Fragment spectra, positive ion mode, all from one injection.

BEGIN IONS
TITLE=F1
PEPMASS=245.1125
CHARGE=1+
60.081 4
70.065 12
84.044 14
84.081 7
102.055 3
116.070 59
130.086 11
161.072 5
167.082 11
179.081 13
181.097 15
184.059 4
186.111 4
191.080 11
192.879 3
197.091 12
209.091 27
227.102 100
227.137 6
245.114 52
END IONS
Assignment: Composition C10H17N2O5+; not identified further. (p = 0.99). RT = 4.1 min.
Peaks: m/z 70.065 C4H8N+; m/z 84.044 C4H6NO+; m/z 84.081 C5H10N+; m/z 116.070 C5H10NO2+; m/z 130.086 C6H12NO2+; m/z 167.082 C8H11N2O2+ (C2H6O3 lost); m/z 179.081 C9H11N2O2+ (CH6O3 lost); m/z 181.097 C9H13N2O2+ (CH2O2 + H2O lost); m/z 186.111 C9H16NO3+ (CHNO2 lost); m/z 191.080 C10H11N2O2+ (3 H2O lost); m/z 197.091 C9H13N2O3+ (CH4O2 lost); m/z 209.091 C10H13N2O3+ (2 H2O lost); m/z 227.102 C10H15N2O4+ (H2O lost); m/z 245.114 precursor
Chance of each structure for C10H16N2O5 [M+H]+: Glu-Pro, NC(CCC(=O)O)C(=O)N1CCCC1C(=O)O, p=0.24; other, p=0.76

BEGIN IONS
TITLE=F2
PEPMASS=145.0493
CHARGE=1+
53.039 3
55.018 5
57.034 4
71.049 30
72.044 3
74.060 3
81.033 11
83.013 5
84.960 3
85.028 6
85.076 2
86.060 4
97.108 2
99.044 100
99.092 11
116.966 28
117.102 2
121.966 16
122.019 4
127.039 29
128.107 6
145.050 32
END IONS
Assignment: Composition C6H9O4+; not identified further. (p = 1.00). RT = 4.1 min.
Peaks: m/z 55.018 C3H3O+ (C3H6O3 lost); m/z 71.049 C4H7O+ (C2H2O3 lost); m/z 81.033 C5H5O+ (CH2O2 + H2O lost); m/z 83.013 C4H3O2+ (C2H6O2 lost); m/z 85.028 C4H5O2+ (C2H4O2 lost); m/z 99.044 C5H7O2+ (CH2O2 lost); m/z 127.039 C6H7O3+ (H2O lost); m/z 145.050 precursor

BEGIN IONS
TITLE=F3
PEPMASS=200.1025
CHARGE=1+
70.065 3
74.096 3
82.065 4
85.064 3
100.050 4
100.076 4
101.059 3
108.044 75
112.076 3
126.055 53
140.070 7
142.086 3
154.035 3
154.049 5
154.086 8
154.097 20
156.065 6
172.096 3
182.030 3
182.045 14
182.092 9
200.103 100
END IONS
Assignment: Tentative composition C8H14N3O3+. (p = 0.81). RT = 4.1 min.
Peaks: m/z 70.065 C4H8N+; m/z 82.065 C5H8N+; m/z 85.064 C5H9O+; m/z 100.050 C3H6N3O+; m/z 100.076 C5H10NO+; m/z 101.059 C5H9O2+ (C3H5N3O lost); m/z 108.044 C6H6NO+ (C2H8N2O2 lost); m/z 112.076 C6H10NO+ (C2H4N2O2 lost); m/z 126.055 C6H8NO2+ (C2H6N2O lost); m/z 140.070 C7H10NO2+ (CH4N2O lost); m/z 154.049 C7H8NO3+ (CH6N2 lost); m/z 154.097 C7H12N3O+ (CH2O2 lost); m/z 156.065 C7H10NO3+ (CH4N2 lost); m/z 182.092 C8H12N3O2+ (H2O lost); m/z 200.103 precursor

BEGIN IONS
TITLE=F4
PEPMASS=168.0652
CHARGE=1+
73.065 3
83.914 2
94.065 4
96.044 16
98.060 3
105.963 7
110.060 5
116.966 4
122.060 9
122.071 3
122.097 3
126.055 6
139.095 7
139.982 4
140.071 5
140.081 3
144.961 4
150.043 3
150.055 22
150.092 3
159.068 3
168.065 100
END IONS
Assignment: C8H10NO3+; most likely C8H9NO3 as [M+H]+. No structure assigned. (p = 0.95). RT = 4.1 min.
Peaks: m/z 94.065 C6H8N+ (C2H2O3 lost); m/z 96.044 C5H6NO+ (C3H4O2 lost); m/z 98.060 C5H8NO+ (C3H2O2 lost); m/z 110.060 C6H8NO+ (C2H2O2 lost); m/z 122.060 C7H8NO+ (CH2O2 lost); m/z 126.055 C6H8NO2+ (C2H2O lost); m/z 140.071 C7H10NO2+ (CO lost); m/z 150.055 C8H8NO2+ (H2O lost); m/z 168.065 precursor

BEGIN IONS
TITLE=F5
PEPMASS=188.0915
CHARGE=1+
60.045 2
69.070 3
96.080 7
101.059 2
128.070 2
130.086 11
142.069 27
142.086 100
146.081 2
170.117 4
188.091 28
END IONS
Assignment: C8H14NO4+; most likely C8H13NO4 as [M+H]+. No structure assigned. (p = 0.76). RT = 4.1 min.
Peaks: m/z 96.080 C6H10N+ (C2H4O4 lost); m/z 130.086 C6H12NO2+ (C2H2O2 lost); m/z 142.086 C7H12NO2+ (CH2O2 lost); m/z 188.091 precursor

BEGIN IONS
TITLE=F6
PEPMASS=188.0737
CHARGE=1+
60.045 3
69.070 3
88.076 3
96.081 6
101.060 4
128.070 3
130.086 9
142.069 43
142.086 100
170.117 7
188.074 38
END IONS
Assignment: Tentative composition C8H14NO2S+. (p = 0.73). RT = 4.1 min.
Peaks: m/z 96.081 C6H10N+ (C2H4O2S lost); m/z 130.086 C6H12NO2+ (C2H2S lost); m/z 142.069 C7H12NS+ (CH2O2 lost); m/z 142.086 C7H12NO2+ (CH2S lost); m/z 188.074 precursor

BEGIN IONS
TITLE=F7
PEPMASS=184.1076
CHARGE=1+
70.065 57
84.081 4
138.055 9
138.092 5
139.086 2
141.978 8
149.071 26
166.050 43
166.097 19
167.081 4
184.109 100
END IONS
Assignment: Composition C8H14N3O2+; not identified further. (p = 1.00). RT = 4.1 min.
Peaks: m/z 70.065 C4H8N+; m/z 84.081 C5H10N+; m/z 138.055 C7H8NO2+ (CH6N2 lost); m/z 149.071 C8H9N2O+ (H2O + NH3 lost); m/z 166.097 C8H12N3O+ (H2O lost); m/z 167.081 C8H11N2O2+ (NH3 lost); m/z 184.109 precursor

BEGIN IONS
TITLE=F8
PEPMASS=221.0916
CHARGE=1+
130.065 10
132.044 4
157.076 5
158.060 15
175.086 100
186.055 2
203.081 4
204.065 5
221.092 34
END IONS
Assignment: C11H13N2O3+; most likely C11H12N2O3 as [M+H]+. No structure assigned. (p = 0.97). RT = 4.2 min.
Peaks: m/z 130.065 C9H8N+ (C2H5NO3 lost); m/z 157.076 C10H9N2+ (CH2O2 + H2O lost); m/z 158.060 C10H8NO+ (CH5NO2 lost); m/z 175.086 C10H11N2O+ (CH2O2 lost); m/z 204.065 C11H10NO3+ (NH3 lost); m/z 221.092 precursor
Chance of each structure for C11H12N2O3 [M+H]+: Oxindolylalanine, NC(CC1C(=O)Nc2ccccc21)C(=O)O, p=0.38; O=C(O)C1CC2c3ccccc3NOC2N1, p=0.04; 2-(3-amino-2-oxo-3,4-dihydro-1H-quinolin-4-yl)acetic acid, NC1C(=O)Nc2ccccc2C1CC(=O)O, p=0.04; O=C(O)C1CC2(O)c3ccccc3NC2N1, p=0.03; other, p=0.51

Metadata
Species: Homo sapiens
Method: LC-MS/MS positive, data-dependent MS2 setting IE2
Material: stool
Treatment: vegan diet
Extract: wet
Dataset: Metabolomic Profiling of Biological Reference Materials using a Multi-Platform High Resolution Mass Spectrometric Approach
Tags: Metabolomics, Biofluid
